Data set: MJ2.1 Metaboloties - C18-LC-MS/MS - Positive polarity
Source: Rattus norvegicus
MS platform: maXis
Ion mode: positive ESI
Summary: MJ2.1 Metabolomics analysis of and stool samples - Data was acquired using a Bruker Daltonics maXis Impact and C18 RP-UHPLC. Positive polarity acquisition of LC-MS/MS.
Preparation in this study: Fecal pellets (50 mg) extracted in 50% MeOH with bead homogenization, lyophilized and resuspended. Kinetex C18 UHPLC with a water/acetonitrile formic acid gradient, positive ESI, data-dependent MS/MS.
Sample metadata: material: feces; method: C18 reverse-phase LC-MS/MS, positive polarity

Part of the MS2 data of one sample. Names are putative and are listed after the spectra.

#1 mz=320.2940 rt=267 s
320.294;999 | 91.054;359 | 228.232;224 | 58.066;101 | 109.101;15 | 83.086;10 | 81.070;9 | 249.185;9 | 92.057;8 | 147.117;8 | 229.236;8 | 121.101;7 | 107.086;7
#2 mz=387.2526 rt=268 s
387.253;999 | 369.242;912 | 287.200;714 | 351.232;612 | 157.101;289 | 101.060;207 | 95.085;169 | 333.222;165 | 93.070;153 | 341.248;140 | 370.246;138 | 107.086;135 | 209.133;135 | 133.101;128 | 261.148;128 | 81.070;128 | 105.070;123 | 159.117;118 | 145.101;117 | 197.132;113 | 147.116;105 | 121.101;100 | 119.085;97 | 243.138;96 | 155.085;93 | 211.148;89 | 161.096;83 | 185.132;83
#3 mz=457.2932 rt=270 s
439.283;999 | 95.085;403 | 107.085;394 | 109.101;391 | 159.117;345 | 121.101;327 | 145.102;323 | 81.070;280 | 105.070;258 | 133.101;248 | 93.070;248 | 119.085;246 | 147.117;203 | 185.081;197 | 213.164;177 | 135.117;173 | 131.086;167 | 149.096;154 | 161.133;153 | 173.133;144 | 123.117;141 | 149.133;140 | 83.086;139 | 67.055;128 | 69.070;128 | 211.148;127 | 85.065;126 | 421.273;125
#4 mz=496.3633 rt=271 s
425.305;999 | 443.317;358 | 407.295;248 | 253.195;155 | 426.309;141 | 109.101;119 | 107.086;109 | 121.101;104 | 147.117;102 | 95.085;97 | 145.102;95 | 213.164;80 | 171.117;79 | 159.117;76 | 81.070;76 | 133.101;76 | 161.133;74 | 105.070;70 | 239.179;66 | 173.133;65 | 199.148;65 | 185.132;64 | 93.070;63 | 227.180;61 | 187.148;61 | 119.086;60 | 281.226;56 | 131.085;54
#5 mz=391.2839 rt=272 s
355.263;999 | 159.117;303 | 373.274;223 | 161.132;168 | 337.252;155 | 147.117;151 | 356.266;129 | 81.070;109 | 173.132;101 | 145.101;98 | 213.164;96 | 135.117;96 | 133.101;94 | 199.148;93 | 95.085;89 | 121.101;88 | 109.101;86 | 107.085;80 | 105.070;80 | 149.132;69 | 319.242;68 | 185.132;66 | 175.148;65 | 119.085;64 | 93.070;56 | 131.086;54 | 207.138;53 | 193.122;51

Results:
1 (320.2940): Ion C21H38NO+, likely [M]+ of C21H38NO; structure open. Likely class: Benzene and substituted derivatives.
Candidates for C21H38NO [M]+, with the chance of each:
  benzyl-(12-hydroxydodecyl)-dimethylazanium, C[N+](C)(CCCCCCCCCCCCO)Cc1ccccc1: 48%
  benzyl-(2-hydroxydodecyl)-dimethylazanium, CCCCCCCCCCC(O)C[N+](C)(C)Cc1ccccc1: 12%
  benzyl-(11-hydroxydodecyl)-dimethylazanium, CC(O)CCCCCCCCCC[N+](C)(C)Cc1ccccc1: 10%
  none of these: 30%
Annotated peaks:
  320.294 C21H38NO+ precursor
  228.232 C14H30NO+ loss of C7H8
  109.101 C8H13+
  91.054 C7H7+
  58.066 C3H8N+
2 (387.2526): The ion is C24H35O4+.
Annotated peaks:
  387.253 C24H35O4+ precursor
  369.242 C24H33O3+ loss of H2O
  351.232 C24H31O2+ loss of 2 H2O
  341.248 C23H33O2+ loss of CH2O2
  333.222 C24H29O+ loss of 3 H2O
  287.200 C19H27O2+
  261.148 C16H21O3+
  243.138 C16H19O2+
  211.148 C16H19+
  209.133 C16H17+
  197.132 C15H17+
  185.132 C14H17+
  161.096 C11H13O+
  159.117 C12H15+
  157.101 C12H13+
  155.085 C12H11+
  147.116 C11H15+
  145.101 C11H13+
  133.101 C10H13+
  121.101 C9H13+
  119.085 C9H11+
  107.086 C8H11+
  105.070 C8H9+
  101.060 C5H9O2+
  95.085 C7H11+
  93.070 C7H9+
  81.070 C6H9+
3 (457.2932): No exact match. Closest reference: Bufalin, CC12CCC(O)CC1CCC1C2CCC2(C)C(c3ccc(=O)oc3)CCC12O ([M+H]+ 387.2530), shifted by +70.0419 (+C4H6O). 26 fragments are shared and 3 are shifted. Formula C28H40O5, [M+H]+. The link is tentative.
Annotated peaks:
  439.283 C28H39O4+ loss of H2O
  421.273 C28H37O3+ loss of 2 H2O
  173.133 C13H17+
  161.133 C12H17+
  159.117 C12H15+
  149.133 C11H17+
  149.096 C10H13O+
  147.117 C11H15+
  145.102 C11H13+
  135.117 C10H15+
  133.101 C10H13+
  131.086 C10H11+
  121.101 C9H13+
  119.085 C9H11+
  109.101 C8H13+
  107.085 C8H11+
  105.070 C8H9+
  95.085 C7H11+
  93.070 C7H9+
  83.086 C6H11+
  81.070 C6H9+
  67.055 C5H7+
4 (496.3633): Level 3: related to the [M+NH4]+ ion of trihydroxycholestanoic acid, CC(CCCC(C)C1CCC2C3C(O)CC4CC(O)CCC4(C)C3CC(O)C12C)C(=O)O, with +CO (+27.9949 Da). 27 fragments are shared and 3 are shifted. Formula C28H46O6, [M+NH4]+. The formula is firmer than the structure.
Annotated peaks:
  443.317 C28H43O4+ loss of 2 H2O + NH3
  425.305 C28H41O3+ loss of H9NO3
  407.295 C28H39O2+ loss of H11NO4
  253.195 C19H25+
  227.180 C17H23+
  213.164 C16H21+
  199.148 C15H19+
  187.148 C14H19+
  185.132 C14H17+
  173.133 C13H17+
  171.117 C13H15+
  161.133 C12H17+
  159.117 C12H15+
  147.117 C11H15+
  145.102 C11H13+
  133.101 C10H13+
  131.085 C10H11+
  121.101 C9H13+
  119.086 C9H11+
  109.101 C8H13+
  107.086 C8H11+
  105.070 C8H9+
  95.085 C7H11+
  93.070 C7H9+
  81.070 C6H9+
5 (391.2839): Ion C24H39O4+, likely [M+H]+ of C24H38O4; structure open. Estimated probability 0.81.
Candidates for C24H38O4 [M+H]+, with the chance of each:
  CC(CCC(=O)O)C1CCC2C3CC(=O)C4CC(O)CCC4(C)C3CCC12C: 9%
  3beta,7beta-Dihydroxychol-5-en-24-oic Acid, CC(CCC(=O)O)C1CCC2C3C(O)C=C4CC(O)CCC4(C)C3CCC12C: 5%
  none of these: 86%
Annotated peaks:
  373.274 C24H37O3+ loss of H2O
  355.263 C24H35O2+ loss of 2 H2O
  337.252 C24H33O+ loss of 3 H2O
  319.242 C24H31+ loss of H8O4
  213.164 C16H21+
  207.138 C13H19O2+
  199.148 C15H19+
  193.122 C12H17O2+
  185.132 C14H17+
  175.148 C13H19+
  173.132 C13H17+
  161.132 C12H17+
  159.117 C12H15+
  149.132 C11H17+
  147.117 C11H15+
  145.101 C11H13+
  135.117 C10H15+
  133.101 C10H13+
  131.086 C10H11+
  121.101 C9H13+
  119.085 C9H11+
  109.101 C8H13+
  107.085 C8H11+
  105.070 C8H9+
  95.085 C7H11+
  93.070 C7H9+
  81.070 C6H9+
